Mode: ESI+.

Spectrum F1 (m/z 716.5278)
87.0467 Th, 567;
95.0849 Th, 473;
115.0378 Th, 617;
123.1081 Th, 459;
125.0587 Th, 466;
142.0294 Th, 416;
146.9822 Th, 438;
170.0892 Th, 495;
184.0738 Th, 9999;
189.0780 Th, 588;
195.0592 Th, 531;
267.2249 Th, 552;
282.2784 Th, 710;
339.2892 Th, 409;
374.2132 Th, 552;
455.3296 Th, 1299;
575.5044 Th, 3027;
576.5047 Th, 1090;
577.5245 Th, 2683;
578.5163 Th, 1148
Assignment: The ion is C39H75NO8P+. (p = 1.00). Elutes at 7.3 min.
Annotated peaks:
- 578.5163 C36H68NO4+ loss of C3H7O4P
- 575.5044 C37H67O4+ loss of C2H8NO4P
- 455.3296 C26H48O4P+
- 339.2892 C21H39O3+
- 282.2784 C18H36NO+
- 125.0587 C7H9O2+
- 115.0378 C5H7O3+
- 95.0849 C7H11+

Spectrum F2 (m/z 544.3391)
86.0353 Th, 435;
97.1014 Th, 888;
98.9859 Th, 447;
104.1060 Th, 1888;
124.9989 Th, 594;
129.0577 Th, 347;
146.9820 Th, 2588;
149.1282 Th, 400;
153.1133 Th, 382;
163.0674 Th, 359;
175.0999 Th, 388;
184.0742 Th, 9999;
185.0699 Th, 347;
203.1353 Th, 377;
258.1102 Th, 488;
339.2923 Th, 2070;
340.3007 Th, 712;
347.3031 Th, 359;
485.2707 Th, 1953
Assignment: The ion is C26H52NNaO7P+. Class: Glycerophospholipids. (p = 0.95). Elutes at 6.7 min.
Annotated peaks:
- 340.3007 C24H38N+
- 339.2923 C24H37N+•
- 146.9820 C2H5NaO4P+
- 104.1060 C5H14NO+
- 97.1014 C7H13+

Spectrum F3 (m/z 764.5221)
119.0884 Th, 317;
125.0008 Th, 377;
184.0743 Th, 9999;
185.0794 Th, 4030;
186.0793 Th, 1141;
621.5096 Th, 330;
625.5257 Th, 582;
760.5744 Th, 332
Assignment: The ion is C43H75NO8P+. Class: Glycerophospholipids. (p = 0.99). Elutes at 8.5 min.

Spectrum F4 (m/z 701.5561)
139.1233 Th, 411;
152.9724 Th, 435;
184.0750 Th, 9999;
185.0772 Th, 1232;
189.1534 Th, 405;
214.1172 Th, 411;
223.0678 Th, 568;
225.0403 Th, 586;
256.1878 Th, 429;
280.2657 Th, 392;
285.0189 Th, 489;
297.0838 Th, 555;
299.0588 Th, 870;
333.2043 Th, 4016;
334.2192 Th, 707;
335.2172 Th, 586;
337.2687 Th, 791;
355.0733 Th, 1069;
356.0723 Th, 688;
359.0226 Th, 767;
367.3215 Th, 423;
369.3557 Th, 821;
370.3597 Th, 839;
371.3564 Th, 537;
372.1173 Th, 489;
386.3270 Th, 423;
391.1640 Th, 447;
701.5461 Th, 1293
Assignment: sphingomyelin; SM 34:2;O2; C39H77N2O6P; [M+H]+. Elutes at 9.9 min.
Annotated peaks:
- 139.1233 C8H15N2+

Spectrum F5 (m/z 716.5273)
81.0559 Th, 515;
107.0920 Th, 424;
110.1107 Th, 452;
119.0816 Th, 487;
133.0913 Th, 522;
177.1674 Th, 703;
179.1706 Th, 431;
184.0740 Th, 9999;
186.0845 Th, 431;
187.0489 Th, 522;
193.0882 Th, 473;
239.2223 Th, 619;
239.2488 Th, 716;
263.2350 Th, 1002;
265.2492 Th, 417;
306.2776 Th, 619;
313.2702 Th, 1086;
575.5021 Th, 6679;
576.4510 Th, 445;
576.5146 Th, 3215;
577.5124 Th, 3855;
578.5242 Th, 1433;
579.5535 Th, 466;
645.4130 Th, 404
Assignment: The ion is C39H75NO8P+. Class: Glycerophospholipids. (p = 1.00). Elutes at 7.9 min.
Annotated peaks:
- 575.5021 C37H67O4+ loss of C2H8NO4P
- 306.2776 C20H36NO+
- 263.2350 C18H31O+

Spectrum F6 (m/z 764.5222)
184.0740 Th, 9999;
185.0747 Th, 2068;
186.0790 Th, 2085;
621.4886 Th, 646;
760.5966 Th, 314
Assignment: The ion is C43H75NO8P+. Class: Glycerophospholipids. (p = 0.99). Elutes at 8.6 min.

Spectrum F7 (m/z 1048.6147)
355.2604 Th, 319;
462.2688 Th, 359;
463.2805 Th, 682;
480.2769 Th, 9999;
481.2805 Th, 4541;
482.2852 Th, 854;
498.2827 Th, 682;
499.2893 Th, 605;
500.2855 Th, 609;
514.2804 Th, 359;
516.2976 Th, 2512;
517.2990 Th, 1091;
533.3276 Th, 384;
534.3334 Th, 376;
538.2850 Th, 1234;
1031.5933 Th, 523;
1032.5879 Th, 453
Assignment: The ion is C52H94N3O14S2+. Another ion of the same compound would help confirm this. (p = 0.97). Elutes at 4.2 min.
Annotated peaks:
- 1032.5879 C51H90N3O14S2+ loss of CH4
- 1031.5933 C52H91N2O14S2+ loss of NH3

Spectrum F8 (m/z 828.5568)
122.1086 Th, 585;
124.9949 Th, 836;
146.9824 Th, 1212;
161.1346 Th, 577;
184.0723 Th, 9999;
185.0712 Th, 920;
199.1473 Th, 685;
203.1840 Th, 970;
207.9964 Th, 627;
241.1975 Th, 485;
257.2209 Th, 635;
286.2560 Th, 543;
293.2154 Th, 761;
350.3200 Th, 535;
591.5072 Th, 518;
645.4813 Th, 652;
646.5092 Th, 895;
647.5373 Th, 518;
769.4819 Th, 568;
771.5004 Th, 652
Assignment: C48H79NO8P+; most likely C48H78NO8P as [M+H]+. No structure assigned. (p = 1.00). Elutes at 10.6 min.
Annotated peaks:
- 771.5004 C45H72O8P+ loss of C3H7N
- 769.4819 C45H70O8P+ loss of C3H9N
- 199.1473 C15H19+

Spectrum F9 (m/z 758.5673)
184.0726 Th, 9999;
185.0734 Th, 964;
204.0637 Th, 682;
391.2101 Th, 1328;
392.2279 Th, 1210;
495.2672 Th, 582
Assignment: Fragments are those of a phosphatidylcholine. Mass fits PC 34:2, C42H80NO8P, as [M+H]+. Only the total of carbons and double bonds is known. Elutes at 12.8 min.
Annotated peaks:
- 204.0637 C4H15NO6P+

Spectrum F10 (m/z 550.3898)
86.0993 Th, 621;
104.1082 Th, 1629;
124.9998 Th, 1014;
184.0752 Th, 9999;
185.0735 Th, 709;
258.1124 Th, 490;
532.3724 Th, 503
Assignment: [M+H]+ of LPC 20:1, C28H56NO7P. (p = 1.00). Elutes at 7.5 min.
Annotated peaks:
- 532.3724 C28H55NO6P+ loss of H2O
- 124.9998 C2H6O4P+

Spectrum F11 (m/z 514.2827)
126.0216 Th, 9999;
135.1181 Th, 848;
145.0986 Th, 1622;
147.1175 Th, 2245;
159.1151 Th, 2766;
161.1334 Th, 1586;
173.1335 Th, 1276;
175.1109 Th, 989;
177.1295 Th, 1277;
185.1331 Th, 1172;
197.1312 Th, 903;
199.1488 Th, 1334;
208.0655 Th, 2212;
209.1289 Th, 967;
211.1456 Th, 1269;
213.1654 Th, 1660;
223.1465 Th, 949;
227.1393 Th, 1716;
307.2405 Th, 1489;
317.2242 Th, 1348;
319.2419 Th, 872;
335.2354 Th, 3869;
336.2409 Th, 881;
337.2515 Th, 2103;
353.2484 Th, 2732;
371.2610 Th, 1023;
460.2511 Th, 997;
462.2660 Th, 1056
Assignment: Level 3: related to the [M+H-H2O]+ ion of taurohyocholic acid, CC(CCC(=O)NCCS(=O)(=O)O)C1CCC2C3C(O)C(O)C4CC(O)CCC4(C)C3CCC12C, with +O (+15.9949 Da). That gives C26H44NO7S+. The scaffold is a hypothesis. Elutes at 4.4 min.
Annotated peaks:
- 371.2610 C21H39O3S+ loss of C5H5NO4
- 337.2515 C24H33O+ loss of C2H11NO6S
- 335.2354 C24H31O+ loss of C2H13NO6S
- 319.2419 C24H31+ loss of C2H13NO7S
- 223.1465 C17H19+
- 213.1654 C13H25S+
- 199.1488 C15H19+
- 197.1312 C15H17+
- 185.1331 C14H17+
- 177.1295 C9H21OS+
- 175.1109 C12H15O+
- 173.1335 C13H17+
- 161.1334 C12H17+
- 147.1175 C11H15+
- 126.0216 C2H8NO3S+

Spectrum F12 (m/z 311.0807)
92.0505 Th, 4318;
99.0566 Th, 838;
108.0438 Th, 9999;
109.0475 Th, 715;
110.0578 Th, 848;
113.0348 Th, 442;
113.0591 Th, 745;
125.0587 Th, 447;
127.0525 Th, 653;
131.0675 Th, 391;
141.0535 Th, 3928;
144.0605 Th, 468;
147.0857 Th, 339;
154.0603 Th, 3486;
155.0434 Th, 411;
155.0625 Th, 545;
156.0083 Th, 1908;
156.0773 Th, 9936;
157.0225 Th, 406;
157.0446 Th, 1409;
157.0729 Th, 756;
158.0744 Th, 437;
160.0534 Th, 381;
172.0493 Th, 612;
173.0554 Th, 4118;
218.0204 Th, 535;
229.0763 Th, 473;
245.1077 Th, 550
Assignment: Level 3: C12H14N4O4S | [M+H]+ | Sulfadimethoxine or isomer | COc1cc(NS(=O)(=O)c2ccc(N)cc2)nc(OC)n1. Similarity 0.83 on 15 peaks. Elutes at 4.3 min.
Annotated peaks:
- 173.0554 C6H9N2O4+ loss of C6H6N2S
- 156.0773 C6H10N3O2+ loss of C6H5NO2S
- 154.0603 C6H8N3O2+ loss of C6H7NO2S
- 125.0587 C7H9O2+ loss of C5H6N4O2S
- 108.0438 C6H6NO+
- 92.0505 C6H6N+

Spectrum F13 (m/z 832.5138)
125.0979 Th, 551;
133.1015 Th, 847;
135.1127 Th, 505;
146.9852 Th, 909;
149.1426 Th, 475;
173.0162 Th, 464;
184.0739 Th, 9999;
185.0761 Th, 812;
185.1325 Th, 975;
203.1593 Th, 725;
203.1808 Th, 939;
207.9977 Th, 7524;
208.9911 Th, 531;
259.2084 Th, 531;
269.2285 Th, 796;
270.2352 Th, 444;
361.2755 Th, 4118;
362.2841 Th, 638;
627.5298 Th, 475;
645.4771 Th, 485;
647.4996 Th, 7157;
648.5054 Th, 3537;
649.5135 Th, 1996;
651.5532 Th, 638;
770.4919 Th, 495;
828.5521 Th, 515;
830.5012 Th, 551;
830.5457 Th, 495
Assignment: C46H75NO10P+; most likely C46H74NO10P as [M+H]+. No structure assigned. Class: Glycerophospholipids. (p = 0.93). Elutes at 13.2 min.
Annotated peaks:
- 203.1808 C15H23+
- 185.1325 C14H17+
- 146.9852 C4H4O4P+
- 133.1015 C10H13+

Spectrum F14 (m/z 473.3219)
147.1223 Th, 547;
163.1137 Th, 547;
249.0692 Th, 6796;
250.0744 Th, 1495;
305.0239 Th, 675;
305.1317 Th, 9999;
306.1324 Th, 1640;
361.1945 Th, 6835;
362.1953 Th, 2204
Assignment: C29H46O3P+; most likely C29H45O3P as [M+H]+. No structure assigned. Class: Benzene and substituted derivatives. (p = 0.91). Elutes at 9.5 min.
Annotated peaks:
- 361.1945 C21H30O3P+ loss of C8H16
- 305.1317 C17H22O3P+ loss of C12H24
Candidates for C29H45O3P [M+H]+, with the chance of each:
- 0.25 CC(C)(C)c1ccc(OP(C)(=O)Oc2ccc(C(C)(C)C)cc2C(C)(C)C)c(C(C)(C)C)c1
- 0.14 bis(2,4-ditert-butylphenyl) methyl phosphite, COP(Oc1ccc(C(C)(C)C)cc1C(C)(C)C)Oc1ccc(C(C)(C)C)cc1C(C)(C)C
- 0.11 Cc1cc(C(C)(C)C)c(OP(O)Oc2ccc(C(C)(C)C)cc2C(C)(C)C)c(C(C)(C)C)c1
- 0.50 other

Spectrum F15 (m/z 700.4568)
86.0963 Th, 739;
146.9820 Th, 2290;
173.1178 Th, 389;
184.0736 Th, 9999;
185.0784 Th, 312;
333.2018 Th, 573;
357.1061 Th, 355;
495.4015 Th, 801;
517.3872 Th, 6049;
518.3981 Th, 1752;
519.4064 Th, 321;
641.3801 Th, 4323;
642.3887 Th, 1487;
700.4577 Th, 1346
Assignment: The ion is C35H68NNaO9P+. Class: Glycerophospholipids. (p = 0.98). Elutes at 8.7 min.
Annotated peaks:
- 700.4577 C35H68NNaO9P+ (precursor)
- 641.3801 C32H59NaO9P+ loss of C3H9N
- 333.2018 C18H30NaO4+
- 146.9820 C2H5NaO4P+
- 86.0963 C5H12N+

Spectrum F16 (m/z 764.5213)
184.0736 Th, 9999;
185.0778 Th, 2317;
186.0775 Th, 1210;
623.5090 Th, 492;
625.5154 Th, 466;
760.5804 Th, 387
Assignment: The ion is C43H75NO8P+. Class: Glycerophospholipids. (p = 0.99). Elutes at 8.5 min.
Annotated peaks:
- 625.5154 C41H69O4+ loss of C2H6NO4P

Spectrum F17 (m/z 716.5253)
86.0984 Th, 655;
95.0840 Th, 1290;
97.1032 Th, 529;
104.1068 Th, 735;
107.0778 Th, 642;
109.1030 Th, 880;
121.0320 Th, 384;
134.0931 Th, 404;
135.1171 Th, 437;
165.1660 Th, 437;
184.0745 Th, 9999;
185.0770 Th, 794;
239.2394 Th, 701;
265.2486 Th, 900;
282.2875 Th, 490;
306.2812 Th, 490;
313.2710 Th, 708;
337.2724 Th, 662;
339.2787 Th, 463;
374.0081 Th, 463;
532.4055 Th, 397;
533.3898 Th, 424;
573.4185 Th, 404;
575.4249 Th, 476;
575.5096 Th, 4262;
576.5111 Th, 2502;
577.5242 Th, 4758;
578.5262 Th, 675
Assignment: The ion is C39H75NO8P+. Class: Glycerophospholipids. (p = 1.00). Elutes at 7.9 min.
Annotated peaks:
- 576.5111 C33H71NO4P+ loss of C6H4O4
- 337.2724 C21H37O3+
- 313.2710 C19H37O3+
- 306.2812 C20H36NO+
- 135.1171 C10H15+
- 104.1068 C5H14NO+

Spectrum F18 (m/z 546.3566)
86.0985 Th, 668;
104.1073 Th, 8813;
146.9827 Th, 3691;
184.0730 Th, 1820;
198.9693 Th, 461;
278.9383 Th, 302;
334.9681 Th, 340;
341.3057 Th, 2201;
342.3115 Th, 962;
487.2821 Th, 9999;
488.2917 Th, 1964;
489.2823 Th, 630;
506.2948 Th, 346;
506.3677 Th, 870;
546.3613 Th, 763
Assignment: Tentative: LPC 18:0 (C26H54NO7P, [M+Na]+). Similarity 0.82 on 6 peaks. Elutes at 7.4 min.
Annotated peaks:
- 487.2821 C23H45NaO7P+ loss of C3H9N
- 341.3057 C21H41O3+
- 146.9827 C2H5NaO4P+
- 104.1073 C5H14NO+

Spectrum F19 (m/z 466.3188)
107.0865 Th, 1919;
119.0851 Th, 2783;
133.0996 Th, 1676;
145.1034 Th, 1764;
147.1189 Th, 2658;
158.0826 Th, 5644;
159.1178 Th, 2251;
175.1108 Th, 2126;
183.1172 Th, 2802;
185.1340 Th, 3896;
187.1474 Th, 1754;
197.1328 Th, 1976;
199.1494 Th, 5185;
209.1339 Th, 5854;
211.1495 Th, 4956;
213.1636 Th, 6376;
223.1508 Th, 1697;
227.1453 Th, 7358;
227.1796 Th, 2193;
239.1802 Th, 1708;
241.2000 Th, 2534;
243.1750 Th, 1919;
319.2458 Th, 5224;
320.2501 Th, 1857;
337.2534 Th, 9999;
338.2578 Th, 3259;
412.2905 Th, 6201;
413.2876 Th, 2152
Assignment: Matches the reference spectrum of glycocholic acid. Formula C26H43NO6, ion [M+H]+, structure CC(CCC(=O)NCC(=O)O)C1CCC2C3C(O)CC4CC(O)CCC4(C)C3CC(O)C12C. Compound class: Lipids and lipid-like molecules / Steroids and steroid derivatives. Elutes at 5.0 min.
Annotated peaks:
- 413.2876 C23H41O6+ loss of C3H3N
- 337.2534 C24H33O+ loss of C2H11NO5
- 319.2458 C17H35O5+ loss of C9H9NO
- 239.1802 C18H23+
- 227.1796 C17H23+
- 213.1636 C16H21+
- 211.1495 C16H19+
- 209.1339 C16H17+
- 199.1494 C15H19+
- 197.1328 C15H17+
- 187.1474 C14H19+
- 183.1172 C14H15+
- 159.1178 C12H15+
- 119.0851 C9H11+
- 107.0865 C8H11+

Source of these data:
Organism or sample type: Mus musculus
MS platform: maXis
Study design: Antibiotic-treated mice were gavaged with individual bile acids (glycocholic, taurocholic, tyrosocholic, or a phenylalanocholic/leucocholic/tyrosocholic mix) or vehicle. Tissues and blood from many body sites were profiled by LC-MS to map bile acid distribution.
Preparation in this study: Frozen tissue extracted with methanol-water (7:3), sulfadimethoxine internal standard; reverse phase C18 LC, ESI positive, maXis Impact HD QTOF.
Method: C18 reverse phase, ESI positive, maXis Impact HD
Treatment: gavage of Glycocholic acid
Health: healthy
Extract: methanol-water (7:3)
Background: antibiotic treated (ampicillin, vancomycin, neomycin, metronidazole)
Material: blood
Study: Antibiotic Mice All Tissue
